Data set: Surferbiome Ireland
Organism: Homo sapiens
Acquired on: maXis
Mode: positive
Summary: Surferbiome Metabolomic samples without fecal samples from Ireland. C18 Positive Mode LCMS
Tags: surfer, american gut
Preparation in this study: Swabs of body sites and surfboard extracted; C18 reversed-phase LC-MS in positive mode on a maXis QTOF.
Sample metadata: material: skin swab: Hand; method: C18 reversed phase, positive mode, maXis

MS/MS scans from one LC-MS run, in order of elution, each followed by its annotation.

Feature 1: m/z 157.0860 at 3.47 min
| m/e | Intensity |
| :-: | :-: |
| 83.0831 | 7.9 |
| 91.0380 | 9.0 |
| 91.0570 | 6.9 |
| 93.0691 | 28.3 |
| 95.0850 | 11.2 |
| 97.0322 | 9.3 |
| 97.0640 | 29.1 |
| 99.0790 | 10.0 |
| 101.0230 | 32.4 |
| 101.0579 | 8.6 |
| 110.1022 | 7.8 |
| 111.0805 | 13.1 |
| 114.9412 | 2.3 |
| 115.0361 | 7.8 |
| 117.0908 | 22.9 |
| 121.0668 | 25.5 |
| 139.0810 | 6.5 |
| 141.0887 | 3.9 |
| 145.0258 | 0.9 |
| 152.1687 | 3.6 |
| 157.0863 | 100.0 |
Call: The ion is C8H13O3+. Confidence 0.97.
Peaks: 157.0863 C8H13O3+ (precursor) | 111.0805 C7H11O+ | 101.0230 C4H5O3+ | 97.0640 C6H9O+ | 95.0850 C7H11+ | 93.0691 C7H9+ | 91.0380 C3H7O3+
Possible structures for C8H12O3 [M+H]+ (probability): 0.12 Leptosphaerone C, CC1=CC(=O)C(C)(O)C(O)C1 | 0.11 2,8-dioxaspiro[4.5]decan-3-one, O=C1CC2(CCOCC2)CO1 | 0.08 4beta,5alpha-dihydroxy-2,5beta-dimethylcyclohex-2-enone, CC1=CC(O)C(C)(O)CC1=O | 0.07 3a-hydroxy-3,4,5,6,7,7a-hexahydro-1-benzofuran-2-one, O=C1CC2(O)CCCCC2O1 | 0.62 none of these

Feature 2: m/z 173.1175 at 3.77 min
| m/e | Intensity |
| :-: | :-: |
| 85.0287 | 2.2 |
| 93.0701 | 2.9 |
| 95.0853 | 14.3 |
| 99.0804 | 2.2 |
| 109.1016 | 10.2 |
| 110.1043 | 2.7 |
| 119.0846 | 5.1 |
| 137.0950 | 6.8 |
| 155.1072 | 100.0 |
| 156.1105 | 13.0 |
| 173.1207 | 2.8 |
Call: Ion C9H17O3+, likely [M+H]+ of C9H16O3; structure open. Confidence 0.97.
Peaks: 155.1072 C9H15O2+ | 119.0846 C9H11+ | 109.1016 C8H13+ | 95.0853 C7H11+
Possible structures for C9H16O3 [M+H]+ (probability): 0.20 4-oxononanoic acid, CCCCCC(=O)CCC(=O)O | 0.06 6-(2-hydroxybutyl)oxan-2-one, CCC(O)CC1CCCC(=O)O1 | 0.74 none of these

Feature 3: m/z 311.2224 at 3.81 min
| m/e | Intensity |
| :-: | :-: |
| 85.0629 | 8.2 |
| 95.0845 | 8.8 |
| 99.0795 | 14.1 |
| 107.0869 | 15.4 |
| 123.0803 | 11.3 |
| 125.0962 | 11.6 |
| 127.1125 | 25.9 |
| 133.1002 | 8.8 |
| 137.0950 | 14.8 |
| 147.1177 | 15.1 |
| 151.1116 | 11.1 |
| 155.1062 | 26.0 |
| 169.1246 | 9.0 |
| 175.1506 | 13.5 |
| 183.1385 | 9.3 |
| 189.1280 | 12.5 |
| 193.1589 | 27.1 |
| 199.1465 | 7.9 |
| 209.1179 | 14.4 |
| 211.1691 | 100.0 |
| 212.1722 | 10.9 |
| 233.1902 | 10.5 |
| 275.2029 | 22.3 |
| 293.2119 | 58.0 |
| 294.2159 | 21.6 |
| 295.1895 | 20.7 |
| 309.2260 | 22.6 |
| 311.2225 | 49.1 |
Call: The ion is C18H31O4+. Confidence 0.99.
Peaks: 311.2225 C18H31O4+ (precursor) | 295.1895 C17H27O4+ | 293.2119 C18H29O3+ | 233.1902 C16H25O+ | 211.1691 C13H23O2+ | 209.1179 C12H17O3+ | 193.1589 C13H21O+ | 183.1385 C11H19O2+ | 155.1062 C9H15O2+ | 151.1116 C10H15O+ | 147.1177 C11H15+ | 133.1002 C10H13+ | 127.1125 C8H15O+ | 125.0962 C8H13O+ | 123.0803 C8H11O+ | 99.0795 C6H11O+

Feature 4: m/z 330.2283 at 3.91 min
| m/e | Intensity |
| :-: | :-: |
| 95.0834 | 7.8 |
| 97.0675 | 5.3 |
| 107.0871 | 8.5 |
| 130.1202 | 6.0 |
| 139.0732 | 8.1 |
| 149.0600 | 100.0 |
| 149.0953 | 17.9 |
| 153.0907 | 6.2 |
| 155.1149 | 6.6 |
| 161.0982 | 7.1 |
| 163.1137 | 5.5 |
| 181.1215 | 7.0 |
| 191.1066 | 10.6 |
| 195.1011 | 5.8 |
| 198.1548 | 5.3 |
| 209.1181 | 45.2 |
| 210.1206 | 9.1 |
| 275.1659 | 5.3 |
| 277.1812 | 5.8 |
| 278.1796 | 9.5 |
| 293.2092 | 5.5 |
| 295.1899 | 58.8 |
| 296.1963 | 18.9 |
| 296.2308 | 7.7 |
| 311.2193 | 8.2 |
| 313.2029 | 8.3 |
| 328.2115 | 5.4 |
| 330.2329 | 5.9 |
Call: The ion is C17H32NO5+. Confidence 0.96.
Peaks: 313.2029 C17H29O5+ | 295.1899 C17H27O4+ | 277.1812 C17H25O3+ | 181.1215 C11H17O2+ | 153.0907 C9H13O2+ | 149.0953 C10H13O+ | 149.0600 C9H9O2+

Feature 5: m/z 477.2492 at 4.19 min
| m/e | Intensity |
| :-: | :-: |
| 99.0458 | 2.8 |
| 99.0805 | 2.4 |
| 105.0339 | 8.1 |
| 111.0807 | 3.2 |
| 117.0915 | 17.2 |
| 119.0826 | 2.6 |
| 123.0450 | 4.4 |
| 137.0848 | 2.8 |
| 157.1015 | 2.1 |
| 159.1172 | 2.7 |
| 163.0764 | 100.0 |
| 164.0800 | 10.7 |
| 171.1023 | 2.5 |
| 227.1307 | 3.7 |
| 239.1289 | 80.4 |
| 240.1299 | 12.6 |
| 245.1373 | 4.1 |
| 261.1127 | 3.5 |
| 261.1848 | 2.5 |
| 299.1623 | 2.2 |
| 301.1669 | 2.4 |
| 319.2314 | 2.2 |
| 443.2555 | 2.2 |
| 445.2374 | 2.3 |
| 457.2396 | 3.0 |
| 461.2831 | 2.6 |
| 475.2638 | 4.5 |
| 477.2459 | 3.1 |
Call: The ion is C26H37O8+. Likely class: Benzene and substituted derivatives. Confidence 0.99.
Peaks: 477.2459 C26H37O8+ (precursor) | 245.1373 C12H21O5+ | 239.1289 C13H19O4+ | 163.0764 C10H11O2+ | 123.0450 C7H7O2+ | 117.0915 C6H13O2+ | 105.0339 C7H5O+

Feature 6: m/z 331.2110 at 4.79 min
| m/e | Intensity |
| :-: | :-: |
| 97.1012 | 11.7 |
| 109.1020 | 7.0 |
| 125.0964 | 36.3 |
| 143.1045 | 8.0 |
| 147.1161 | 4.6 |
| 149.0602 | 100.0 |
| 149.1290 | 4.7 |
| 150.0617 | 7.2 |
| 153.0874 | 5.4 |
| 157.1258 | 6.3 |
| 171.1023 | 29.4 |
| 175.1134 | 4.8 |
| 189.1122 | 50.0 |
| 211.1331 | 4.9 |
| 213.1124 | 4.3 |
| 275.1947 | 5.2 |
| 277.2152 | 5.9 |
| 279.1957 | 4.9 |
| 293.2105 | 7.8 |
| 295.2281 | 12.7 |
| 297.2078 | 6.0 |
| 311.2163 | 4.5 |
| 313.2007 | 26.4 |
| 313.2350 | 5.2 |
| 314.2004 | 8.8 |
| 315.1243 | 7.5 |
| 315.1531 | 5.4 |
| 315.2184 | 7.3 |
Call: Tentative composition C17H31O6+. Confidence 0.68.
Peaks: 313.2007 C17H29O5+ | 213.1124 C11H17O4+ | 211.1331 C12H19O3+ | 189.1122 C9H17O4+ | 171.1023 C9H15O3+ | 149.0602 C9H9O2+ | 147.1161 C11H15+ | 125.0964 C8H13O+ | 109.1020 C8H13+ | 97.1012 C7H13+

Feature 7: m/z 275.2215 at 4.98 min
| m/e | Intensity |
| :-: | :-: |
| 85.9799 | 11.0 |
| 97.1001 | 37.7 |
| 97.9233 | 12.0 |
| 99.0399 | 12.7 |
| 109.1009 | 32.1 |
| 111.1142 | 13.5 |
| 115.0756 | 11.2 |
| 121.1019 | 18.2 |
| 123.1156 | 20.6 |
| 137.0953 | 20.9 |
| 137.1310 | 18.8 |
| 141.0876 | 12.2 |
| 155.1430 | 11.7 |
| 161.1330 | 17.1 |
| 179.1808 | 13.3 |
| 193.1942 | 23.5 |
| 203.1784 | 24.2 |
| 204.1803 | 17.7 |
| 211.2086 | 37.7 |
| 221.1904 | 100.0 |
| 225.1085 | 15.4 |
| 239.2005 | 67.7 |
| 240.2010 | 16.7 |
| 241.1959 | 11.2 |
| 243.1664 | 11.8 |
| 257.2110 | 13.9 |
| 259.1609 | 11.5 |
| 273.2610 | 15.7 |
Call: Ion C15H31O4+, likely [M+H]+ of C15H30O4; structure open. Confidence 0.96.
Peaks: 257.2110 C15H29O3+ | 239.2005 C15H27O2+ | 221.1904 C15H25O+ | 203.1784 C15H23+ | 193.1942 C14H25+ | 161.1330 C12H17+ | 155.1430 C10H19O+ | 137.0953 C9H13O+ | 121.1019 C9H13+ | 115.0756 C6H11O2+ | 109.1009 C8H13+ | 97.1001 C7H13+
Possible structures for C15H30O4 [M+H]+ (probability): 0.04 3,15-dihydroxypentadecanoic acid, O=C(O)CC(O)CCCCCCCCCCCCO | 0.04 2,15-dihydroxy-pentadecylic acid, O=C(O)C(O)CCCCCCCCCCCCCO | 0.03 Turpetholic acid A, CCCC(O)CCCCCCCCC(O)CC(=O)O | 0.89 none of these

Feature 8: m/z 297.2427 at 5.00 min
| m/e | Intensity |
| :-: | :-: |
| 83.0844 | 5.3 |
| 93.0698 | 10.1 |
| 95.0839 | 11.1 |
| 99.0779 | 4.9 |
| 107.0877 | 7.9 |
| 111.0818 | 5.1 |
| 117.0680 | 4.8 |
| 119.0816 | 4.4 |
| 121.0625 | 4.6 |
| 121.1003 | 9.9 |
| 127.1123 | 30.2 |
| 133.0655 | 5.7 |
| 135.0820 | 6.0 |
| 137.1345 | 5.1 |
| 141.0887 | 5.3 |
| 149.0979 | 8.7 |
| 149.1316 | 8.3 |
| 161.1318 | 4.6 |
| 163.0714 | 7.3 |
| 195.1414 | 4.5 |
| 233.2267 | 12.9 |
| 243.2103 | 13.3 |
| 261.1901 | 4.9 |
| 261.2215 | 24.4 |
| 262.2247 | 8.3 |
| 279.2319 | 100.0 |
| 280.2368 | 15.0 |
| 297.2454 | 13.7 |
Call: The ion is C18H33O3+. Confidence 1.00.
Peaks: 297.2454 C18H33O3+ (precursor) | 279.2319 C18H31O2+ | 261.2215 C18H29O+ | 243.2103 C18H27+ | 233.2267 C17H29+ | 161.1318 C12H17+ | 149.1316 C11H17+ | 133.0655 C9H9O+ | 127.1123 C8H15O+ | 121.1003 C9H13+ | 93.0698 C7H9+

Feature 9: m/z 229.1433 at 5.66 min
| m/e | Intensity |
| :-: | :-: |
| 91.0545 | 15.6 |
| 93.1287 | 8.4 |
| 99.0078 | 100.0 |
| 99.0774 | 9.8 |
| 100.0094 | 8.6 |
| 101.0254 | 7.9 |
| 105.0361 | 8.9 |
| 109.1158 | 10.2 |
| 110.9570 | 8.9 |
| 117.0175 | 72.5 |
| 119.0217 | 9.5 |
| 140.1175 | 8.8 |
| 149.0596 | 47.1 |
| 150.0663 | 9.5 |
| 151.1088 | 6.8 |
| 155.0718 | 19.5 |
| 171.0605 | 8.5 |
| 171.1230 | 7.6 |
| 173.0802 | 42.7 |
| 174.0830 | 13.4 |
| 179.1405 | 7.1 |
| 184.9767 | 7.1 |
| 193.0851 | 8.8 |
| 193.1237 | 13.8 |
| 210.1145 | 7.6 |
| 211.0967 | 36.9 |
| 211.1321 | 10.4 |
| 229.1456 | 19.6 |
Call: The ion is C12H21O4+. Likely class: Fatty Acyls. Confidence 0.98.
Peaks: 229.1456 C12H21O4+ (precursor) | 211.1321 C12H19O3+ | 173.0802 C8H13O4+ | 149.0596 C9H9O2+ | 117.0175 C4H5O4+ | 99.0078 C4H3O3+ | 91.0545 C7H7+
Possible structures for C12H20O4 [M+H]+ (probability): 0.25 Dibutyl maleate, CCCCOC(=O)C=CC(=O)OCCCC | 0.13 bis(2-methylpropyl) (E)-but-2-enedioate, CC(C)COC(=O)C=CC(=O)OCC(C)C | 0.04 1-O-butan-2-yl 4-O-tert-butyl (E)-but-2-enedioate, CCC(C)OC(=O)C=CC(=O)OC(C)(C)C | 0.58 none of these

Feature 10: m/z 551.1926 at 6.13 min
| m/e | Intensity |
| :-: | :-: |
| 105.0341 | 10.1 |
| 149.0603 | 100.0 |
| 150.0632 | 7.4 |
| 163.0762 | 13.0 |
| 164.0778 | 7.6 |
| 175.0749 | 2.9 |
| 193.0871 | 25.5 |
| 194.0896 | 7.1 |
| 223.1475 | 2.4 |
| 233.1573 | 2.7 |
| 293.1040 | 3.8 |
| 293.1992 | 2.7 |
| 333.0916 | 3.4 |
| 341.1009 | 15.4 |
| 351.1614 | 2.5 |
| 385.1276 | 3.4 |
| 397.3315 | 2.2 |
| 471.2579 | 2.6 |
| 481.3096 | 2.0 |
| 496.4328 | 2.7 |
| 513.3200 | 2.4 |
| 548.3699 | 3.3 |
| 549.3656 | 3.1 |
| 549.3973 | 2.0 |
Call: Ion C30H31O10+, likely [M+H]+ of C30H30O10; structure open. Likely class: Benzene and substituted derivatives. Confidence 0.94.
Peaks: 341.1009 C19H17O6+ | 193.0871 C11H13O3+ | 163.0762 C10H11O2+ | 149.0603 C9H9O2+ | 105.0341 C7H5O+
Possible structures for C30H30O10 [M+H]+ (probability): 0.22 O=C(OCCOCCOC(=O)c1ccccc1C(=O)OCCOCCOC(=O)c1ccccc1)c1ccccc1 (in silico) | 0.78 none of these

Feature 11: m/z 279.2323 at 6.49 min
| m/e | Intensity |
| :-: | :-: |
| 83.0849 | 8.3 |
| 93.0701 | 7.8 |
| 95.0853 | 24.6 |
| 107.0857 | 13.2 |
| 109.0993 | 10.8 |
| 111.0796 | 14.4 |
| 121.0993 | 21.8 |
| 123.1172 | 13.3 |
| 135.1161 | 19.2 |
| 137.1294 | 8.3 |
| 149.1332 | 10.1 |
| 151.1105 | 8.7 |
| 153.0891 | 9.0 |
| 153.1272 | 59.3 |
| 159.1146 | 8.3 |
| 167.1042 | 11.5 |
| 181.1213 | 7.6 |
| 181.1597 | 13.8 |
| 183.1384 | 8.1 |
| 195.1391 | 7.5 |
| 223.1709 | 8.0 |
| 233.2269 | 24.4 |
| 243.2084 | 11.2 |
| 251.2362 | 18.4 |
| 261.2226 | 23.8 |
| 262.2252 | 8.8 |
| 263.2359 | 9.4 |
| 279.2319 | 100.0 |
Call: The ion is C18H31O2+. Confidence 1.00.
Peaks: 279.2319 C18H31O2+ (precursor) | 261.2226 C18H29O+ | 251.2362 C17H31O+ | 233.2269 C17H29+ | 195.1391 C12H19O2+ | 183.1384 C11H19O2+ | 181.1597 C12H21O+ | 181.1213 C11H17O2+ | 153.1272 C10H17O+ | 149.1332 C11H17+ | 135.1161 C10H15+ | 123.1172 C9H15+ | 111.0796 C7H11O+ | 107.0857 C8H11+ | 95.0853 C7H11+ | 93.0701 C7H9+ | 83.0849 C6H11+
